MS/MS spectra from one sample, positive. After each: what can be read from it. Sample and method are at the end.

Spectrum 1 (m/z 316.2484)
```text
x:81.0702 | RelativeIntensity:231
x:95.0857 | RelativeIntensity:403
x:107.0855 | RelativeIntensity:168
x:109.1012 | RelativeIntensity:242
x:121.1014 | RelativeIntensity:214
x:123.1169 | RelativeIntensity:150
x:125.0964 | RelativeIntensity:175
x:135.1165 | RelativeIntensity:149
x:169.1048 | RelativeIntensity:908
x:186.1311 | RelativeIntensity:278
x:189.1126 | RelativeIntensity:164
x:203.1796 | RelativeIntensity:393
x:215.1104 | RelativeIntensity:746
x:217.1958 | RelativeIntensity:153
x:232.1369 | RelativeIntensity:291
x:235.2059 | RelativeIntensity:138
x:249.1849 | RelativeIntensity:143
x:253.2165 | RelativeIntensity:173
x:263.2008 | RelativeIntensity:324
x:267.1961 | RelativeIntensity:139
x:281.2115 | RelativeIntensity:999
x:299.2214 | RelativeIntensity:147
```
C17H34NO4+; most likely C17H30O4 as [M+NH4]+. No structure assigned. Retention time: 9.3 min.
Peaks:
81.0702 = C6H9+
95.0857 = C7H11+
107.0855 = C8H11+
109.1012 = C8H13+
123.1169 = C9H15+
125.0964 = C8H13O+
135.1165 = C10H15+
189.1126 = C9H17O4+
203.1796 = C15H23+
217.1958 = C16H25+
235.2059 = C16H27O+
249.1849 = C16H25O2+
253.2165 = C16H29O2+
263.2008 = C17H27O2+
267.1961 = C16H27O3+
281.2115 = C17H29O3+
299.2214 = C17H31O4+

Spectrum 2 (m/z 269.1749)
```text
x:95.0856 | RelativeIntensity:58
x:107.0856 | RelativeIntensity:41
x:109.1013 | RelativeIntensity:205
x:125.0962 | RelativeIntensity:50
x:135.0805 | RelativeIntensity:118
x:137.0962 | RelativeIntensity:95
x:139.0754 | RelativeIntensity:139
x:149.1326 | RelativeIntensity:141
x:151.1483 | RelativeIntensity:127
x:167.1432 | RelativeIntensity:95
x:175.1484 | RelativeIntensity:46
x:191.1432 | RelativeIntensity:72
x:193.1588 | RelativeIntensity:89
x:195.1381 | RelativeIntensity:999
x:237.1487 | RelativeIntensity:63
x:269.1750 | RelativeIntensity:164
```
Composition C15H25O4+; not identified further. Retention time: 9.3 min.
Peaks:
95.0856 = C7H11+
107.0856 = C8H11+
109.1013 = C8H13+
125.0962 = C8H13O+
135.0805 = C9H11O+
137.0962 = C9H13O+
139.0754 = C8H11O2+
149.1326 = C11H17+
151.1483 = C11H19+
167.1432 = C11H19O+
175.1484 = C13H19+
191.1432 = C13H19O+
193.1588 = C13H21O+
195.1381 = C12H19O2+
237.1487 = C14H21O3+
269.1750 = C15H25O4+ (precursor)

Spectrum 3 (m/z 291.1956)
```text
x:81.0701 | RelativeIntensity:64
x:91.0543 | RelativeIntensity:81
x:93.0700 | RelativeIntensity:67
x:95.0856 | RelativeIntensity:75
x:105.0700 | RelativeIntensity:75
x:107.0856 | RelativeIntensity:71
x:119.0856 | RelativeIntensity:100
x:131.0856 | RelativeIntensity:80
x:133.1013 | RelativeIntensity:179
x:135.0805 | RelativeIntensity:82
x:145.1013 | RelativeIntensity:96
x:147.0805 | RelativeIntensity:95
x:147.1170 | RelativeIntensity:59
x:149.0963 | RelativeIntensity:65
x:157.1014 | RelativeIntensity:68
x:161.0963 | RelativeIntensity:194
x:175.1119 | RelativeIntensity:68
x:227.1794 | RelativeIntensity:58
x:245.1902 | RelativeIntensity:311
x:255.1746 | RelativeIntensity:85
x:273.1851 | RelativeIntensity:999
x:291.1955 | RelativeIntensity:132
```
Composition C18H27O3+; not identified further. Retention time: 9.3 min.
Peaks:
81.0701 = C6H9+
91.0543 = C7H7+
93.0700 = C7H9+
95.0856 = C7H11+
105.0700 = C8H9+
107.0856 = C8H11+
119.0856 = C9H11+
131.0856 = C10H11+
133.1013 = C10H13+
135.0805 = C9H11O+
145.1013 = C11H13+
147.0805 = C10H11O+
147.1170 = C11H15+
149.0963 = C10H13O+
157.1014 = C12H13+
161.0963 = C11H13O+
175.1119 = C12H15O+
227.1794 = C17H23+
245.1902 = C17H25O+
255.1746 = C18H23O+
273.1851 = C18H25O2+
291.1955 = C18H27O3+ (precursor)

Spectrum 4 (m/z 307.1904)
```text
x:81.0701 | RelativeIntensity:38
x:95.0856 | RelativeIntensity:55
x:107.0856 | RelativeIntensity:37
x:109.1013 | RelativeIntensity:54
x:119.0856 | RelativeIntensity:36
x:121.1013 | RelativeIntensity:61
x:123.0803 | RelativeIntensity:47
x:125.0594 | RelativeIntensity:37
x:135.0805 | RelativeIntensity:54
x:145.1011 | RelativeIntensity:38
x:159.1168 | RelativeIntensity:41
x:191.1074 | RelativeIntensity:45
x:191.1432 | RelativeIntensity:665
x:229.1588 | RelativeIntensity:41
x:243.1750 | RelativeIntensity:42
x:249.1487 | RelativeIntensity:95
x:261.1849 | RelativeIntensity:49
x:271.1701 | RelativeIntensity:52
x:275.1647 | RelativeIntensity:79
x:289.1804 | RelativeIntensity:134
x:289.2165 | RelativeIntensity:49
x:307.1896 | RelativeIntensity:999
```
Composition C18H27O4+; not identified further. Retention time: 9.3 min.
Peaks:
81.0701 = C6H9+
95.0856 = C7H11+
107.0856 = C8H11+
109.1013 = C8H13+
119.0856 = C9H11+
123.0803 = C8H11O+
125.0594 = C7H9O2+
135.0805 = C9H11O+
145.1011 = C11H13+
159.1168 = C12H15+
191.1074 = C12H15O2+
191.1432 = C13H19O+
229.1588 = C16H21O+
243.1750 = C17H23O+
249.1487 = C15H21O3+
261.1849 = C17H25O2+
271.1701 = C18H23O2+
275.1647 = C17H23O3+
289.1804 = C18H25O3+
307.1896 = C18H27O4+ (precursor)

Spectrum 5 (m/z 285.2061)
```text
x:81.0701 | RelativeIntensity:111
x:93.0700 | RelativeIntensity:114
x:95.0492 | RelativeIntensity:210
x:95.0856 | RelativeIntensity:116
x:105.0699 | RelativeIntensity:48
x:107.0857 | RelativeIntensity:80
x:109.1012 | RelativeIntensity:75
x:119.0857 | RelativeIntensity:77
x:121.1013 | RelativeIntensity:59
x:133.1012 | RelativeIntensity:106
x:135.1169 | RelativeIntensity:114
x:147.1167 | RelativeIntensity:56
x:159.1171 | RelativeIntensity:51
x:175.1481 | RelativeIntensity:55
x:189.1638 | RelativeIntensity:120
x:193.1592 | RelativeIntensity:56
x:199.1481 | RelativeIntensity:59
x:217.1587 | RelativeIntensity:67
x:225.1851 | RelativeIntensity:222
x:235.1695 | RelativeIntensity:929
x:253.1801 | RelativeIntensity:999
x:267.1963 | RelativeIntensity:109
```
C16H29O4+; most likely C16H28O4 as [M+H]+. No structure assigned. Retention time: 9.3 min.
Peaks:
81.0701 = C6H9+
93.0700 = C7H9+
95.0492 = C6H7O+
95.0856 = C7H11+
105.0699 = C8H9+
107.0857 = C8H11+
109.1012 = C8H13+
119.0857 = C9H11+
133.1012 = C10H13+
135.1169 = C10H15+
147.1167 = C11H15+
175.1481 = C13H19+
189.1638 = C14H21+
193.1592 = C13H21O+
199.1481 = C15H19+
217.1587 = C15H21O+
225.1851 = C14H25O2+
235.1695 = C15H23O2+
253.1801 = C15H25O3+
267.1963 = C16H27O3+

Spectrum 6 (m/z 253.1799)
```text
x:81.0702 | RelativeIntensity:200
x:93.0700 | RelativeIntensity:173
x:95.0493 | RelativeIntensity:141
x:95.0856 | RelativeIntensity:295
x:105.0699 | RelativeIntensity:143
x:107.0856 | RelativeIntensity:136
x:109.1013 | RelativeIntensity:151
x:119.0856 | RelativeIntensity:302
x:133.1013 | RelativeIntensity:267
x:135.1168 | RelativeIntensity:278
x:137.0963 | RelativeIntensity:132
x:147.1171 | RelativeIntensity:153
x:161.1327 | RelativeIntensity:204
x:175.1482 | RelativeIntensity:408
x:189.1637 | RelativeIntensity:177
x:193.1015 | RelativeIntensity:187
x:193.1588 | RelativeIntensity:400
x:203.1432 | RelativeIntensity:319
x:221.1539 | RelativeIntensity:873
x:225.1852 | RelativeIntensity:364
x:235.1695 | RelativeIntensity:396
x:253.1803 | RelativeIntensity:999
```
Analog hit: Methyl jasmonate | CCC=CCC1C(=O)CCC1CC(=O)OC | [M+H]+ | delta +28.0313 | +C2H4. Ion C15H25O3+, neutral C15H24O3. The formula is firmer than the structure. May be an in-source fragment of scan 5. Retention time: 9.3 min.
Peaks:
81.0702 = C6H9+
93.0700 = C7H9+
95.0493 = C6H7O+
95.0856 = C7H11+
105.0699 = C8H9+
107.0856 = C8H11+
109.1013 = C8H13+
119.0856 = C9H11+
133.1013 = C10H13+
135.1168 = C10H15+
137.0963 = C9H13O+
147.1171 = C11H15+
161.1327 = C12H17+
175.1482 = C13H19+
189.1637 = C14H21+
193.1588 = C13H21O+
203.1432 = C14H19O+
221.1539 = C14H21O2+
235.1695 = C15H23O2+
253.1803 = C15H25O3+ (precursor)

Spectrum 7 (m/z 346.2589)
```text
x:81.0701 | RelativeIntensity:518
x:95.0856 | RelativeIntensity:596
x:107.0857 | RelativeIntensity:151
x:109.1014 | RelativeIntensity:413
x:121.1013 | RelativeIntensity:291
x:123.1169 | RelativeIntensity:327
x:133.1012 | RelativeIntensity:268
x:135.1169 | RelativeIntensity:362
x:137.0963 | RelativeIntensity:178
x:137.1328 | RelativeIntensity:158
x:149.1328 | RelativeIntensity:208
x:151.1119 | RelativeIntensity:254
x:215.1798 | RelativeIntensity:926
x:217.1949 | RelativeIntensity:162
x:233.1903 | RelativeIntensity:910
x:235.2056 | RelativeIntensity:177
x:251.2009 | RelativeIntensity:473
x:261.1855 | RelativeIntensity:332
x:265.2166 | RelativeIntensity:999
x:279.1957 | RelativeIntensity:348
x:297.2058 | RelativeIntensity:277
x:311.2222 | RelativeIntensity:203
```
Composition C18H36NO5+; not identified further. Retention time: 9.3 min.
Peaks:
81.0701 = C6H9+
95.0856 = C7H11+
107.0857 = C8H11+
109.1014 = C8H13+
123.1169 = C9H15+
133.1012 = C10H13+
135.1169 = C10H15+
137.0963 = C9H13O+
137.1328 = C10H17+
149.1328 = C11H17+
151.1119 = C10H15O+
215.1798 = C16H23+
217.1949 = C16H25+
233.1903 = C16H25O+
235.2056 = C16H27O+
251.2009 = C16H27O2+
261.1855 = C17H25O2+
265.2166 = C17H29O2+
279.1957 = C17H27O3+
297.2058 = C17H29O4+
311.2222 = C18H31O4+

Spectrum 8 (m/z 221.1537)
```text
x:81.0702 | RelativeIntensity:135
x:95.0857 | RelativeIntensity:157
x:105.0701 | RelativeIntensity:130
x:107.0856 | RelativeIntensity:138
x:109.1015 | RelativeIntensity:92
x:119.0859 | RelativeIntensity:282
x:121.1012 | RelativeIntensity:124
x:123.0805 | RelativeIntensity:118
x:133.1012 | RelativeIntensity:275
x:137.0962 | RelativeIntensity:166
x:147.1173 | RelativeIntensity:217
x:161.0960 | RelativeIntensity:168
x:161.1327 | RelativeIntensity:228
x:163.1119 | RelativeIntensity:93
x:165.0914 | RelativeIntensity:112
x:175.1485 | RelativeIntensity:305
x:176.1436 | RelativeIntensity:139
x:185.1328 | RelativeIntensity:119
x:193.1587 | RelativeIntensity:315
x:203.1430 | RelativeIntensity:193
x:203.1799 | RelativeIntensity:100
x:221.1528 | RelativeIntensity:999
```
Composition C14H21O2+; not identified further. Retention time: 9.3 min.
Peaks:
81.0702 = C6H9+
95.0857 = C7H11+
105.0701 = C8H9+
107.0856 = C8H11+
109.1015 = C8H13+
119.0859 = C9H11+
123.0805 = C8H11O+
133.1012 = C10H13+
137.0962 = C9H13O+
147.1173 = C11H15+
161.0960 = C11H13O+
161.1327 = C12H17+
163.1119 = C11H15O+
165.0914 = C10H13O2+
175.1485 = C13H19+
185.1328 = C14H17+
193.1587 = C13H21O+
203.1430 = C14H19O+
221.1528 = C14H21O2+ (precursor)

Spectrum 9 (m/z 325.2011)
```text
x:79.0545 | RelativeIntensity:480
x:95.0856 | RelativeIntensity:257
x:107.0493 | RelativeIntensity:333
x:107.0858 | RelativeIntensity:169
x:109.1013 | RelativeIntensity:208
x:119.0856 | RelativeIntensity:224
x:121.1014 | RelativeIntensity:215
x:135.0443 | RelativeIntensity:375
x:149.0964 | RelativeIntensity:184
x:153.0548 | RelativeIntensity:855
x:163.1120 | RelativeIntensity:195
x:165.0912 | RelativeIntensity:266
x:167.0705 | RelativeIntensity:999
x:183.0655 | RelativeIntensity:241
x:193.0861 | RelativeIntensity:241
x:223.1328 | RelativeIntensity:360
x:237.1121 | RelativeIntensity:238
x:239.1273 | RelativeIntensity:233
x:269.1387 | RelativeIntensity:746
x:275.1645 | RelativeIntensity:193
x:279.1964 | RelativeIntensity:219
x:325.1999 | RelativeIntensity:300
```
Composition C18H29O5+; not identified further. Retention time: 9.3 min.
Peaks:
79.0545 = C6H7+
95.0856 = C7H11+
107.0493 = C7H7O+
107.0858 = C8H11+
109.1013 = C8H13+
119.0856 = C9H11+
135.0443 = C8H7O2+
149.0964 = C10H13O+
153.0548 = C8H9O3+
163.1120 = C11H15O+
165.0912 = C10H13O2+
167.0705 = C9H11O3+
183.0655 = C9H11O4+
193.0861 = C11H13O3+
223.1328 = C13H19O3+
237.1121 = C13H17O4+
239.1273 = C13H19O4+
269.1387 = C14H21O5+
275.1645 = C17H23O3+
279.1964 = C17H27O3+
325.1999 = C18H29O5+ (precursor)

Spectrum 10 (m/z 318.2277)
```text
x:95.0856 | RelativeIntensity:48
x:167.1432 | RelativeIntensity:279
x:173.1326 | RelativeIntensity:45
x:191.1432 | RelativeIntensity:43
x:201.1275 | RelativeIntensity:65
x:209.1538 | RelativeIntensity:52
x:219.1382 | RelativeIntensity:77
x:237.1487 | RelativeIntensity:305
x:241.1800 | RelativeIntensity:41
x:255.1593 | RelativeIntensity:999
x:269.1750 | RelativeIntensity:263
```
Composition C16H32NO5+; not identified further. Retention time: 9.3 min.
Peaks:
95.0856 = C7H11+
167.1432 = C11H19O+
173.1326 = C13H17+
191.1432 = C13H19O+
201.1275 = C14H17O+
209.1538 = C13H21O2+
219.1382 = C14H19O2+
237.1487 = C14H21O3+
241.1800 = C14H25O3+
255.1593 = C14H23O4+
269.1750 = C15H25O4+

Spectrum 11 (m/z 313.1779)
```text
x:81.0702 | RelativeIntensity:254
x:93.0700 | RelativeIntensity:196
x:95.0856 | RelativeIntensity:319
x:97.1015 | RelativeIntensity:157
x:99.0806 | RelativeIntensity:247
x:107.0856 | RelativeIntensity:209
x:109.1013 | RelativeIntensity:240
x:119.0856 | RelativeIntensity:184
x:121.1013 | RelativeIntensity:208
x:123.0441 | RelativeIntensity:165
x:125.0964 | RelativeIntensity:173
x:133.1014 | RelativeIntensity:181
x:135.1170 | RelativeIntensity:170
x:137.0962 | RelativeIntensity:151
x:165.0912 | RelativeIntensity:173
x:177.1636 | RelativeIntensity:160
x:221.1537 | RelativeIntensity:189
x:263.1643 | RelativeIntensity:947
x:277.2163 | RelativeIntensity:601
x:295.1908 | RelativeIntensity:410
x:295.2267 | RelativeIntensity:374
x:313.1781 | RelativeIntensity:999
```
Composition C18H26NaO3+; not identified further. This ion alone may not settle the call. Retention time: 9.3 min.
Peaks:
81.0702 = C6H9+
93.0700 = C7H9+
95.0856 = C7H11+
97.1015 = C7H13+
99.0806 = C6H11O+
107.0856 = C8H11+
109.1013 = C8H13+
119.0856 = C9H11+
123.0441 = C7H7O2+
125.0964 = C8H13O+
133.1014 = C10H13+
135.1170 = C10H15+
137.0962 = C9H13O+
165.0912 = C10H13O2+
177.1636 = C13H21+
221.1537 = C14H21O2+
263.1643 = C16H23O3+
313.1781 = C18H26NaO3+ (precursor)

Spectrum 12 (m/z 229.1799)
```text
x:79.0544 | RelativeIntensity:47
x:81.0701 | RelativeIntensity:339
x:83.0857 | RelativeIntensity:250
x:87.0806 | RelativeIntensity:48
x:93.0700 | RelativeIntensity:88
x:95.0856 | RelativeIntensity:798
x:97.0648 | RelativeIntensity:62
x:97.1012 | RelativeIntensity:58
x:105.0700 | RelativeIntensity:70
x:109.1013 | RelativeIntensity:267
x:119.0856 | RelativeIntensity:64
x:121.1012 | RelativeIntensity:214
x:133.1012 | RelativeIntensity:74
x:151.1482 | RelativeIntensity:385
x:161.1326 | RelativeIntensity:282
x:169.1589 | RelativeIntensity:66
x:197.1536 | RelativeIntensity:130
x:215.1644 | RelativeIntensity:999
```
C13H25O3+; most likely C13H24O3 as [M+H]+. No structure assigned. Retention time: 9.4 min.
Peaks:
79.0544 = C6H7+
81.0701 = C6H9+
83.0857 = C6H11+
87.0806 = C5H11O+
93.0700 = C7H9+
95.0856 = C7H11+
97.0648 = C6H9O+
97.1012 = C7H13+
105.0700 = C8H9+
109.1013 = C8H13+
119.0856 = C9H11+
133.1012 = C10H13+
151.1482 = C11H19+
161.1326 = C12H17+
169.1589 = C11H21O+
197.1536 = C12H21O2+
215.1644 = C12H23O3+

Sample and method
Source given for the study: environmental samples
Extract: PPL solid-phase extraction
Method: laboratory 1
Material: algae extract 45% in marine DOM
Project: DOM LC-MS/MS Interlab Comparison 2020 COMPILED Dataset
